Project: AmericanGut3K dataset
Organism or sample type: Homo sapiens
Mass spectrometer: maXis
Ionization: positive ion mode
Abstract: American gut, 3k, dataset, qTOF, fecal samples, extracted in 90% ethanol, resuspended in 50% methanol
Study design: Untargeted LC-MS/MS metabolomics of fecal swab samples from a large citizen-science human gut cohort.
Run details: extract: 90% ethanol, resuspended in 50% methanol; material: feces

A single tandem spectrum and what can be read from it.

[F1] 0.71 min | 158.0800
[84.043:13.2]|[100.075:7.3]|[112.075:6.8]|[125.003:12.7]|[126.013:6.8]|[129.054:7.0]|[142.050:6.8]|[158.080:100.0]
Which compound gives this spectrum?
Composition C7H12NO3+; not identified further.
Peak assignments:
m/z 158.080 C7H12NO3+ precursor
m/z 142.050 C6H8NO3+
m/z 129.054 C6H9O3+
m/z 112.075 C6H10NO+
m/z 100.075 C5H10NO+
m/z 84.043 C4H6NO+
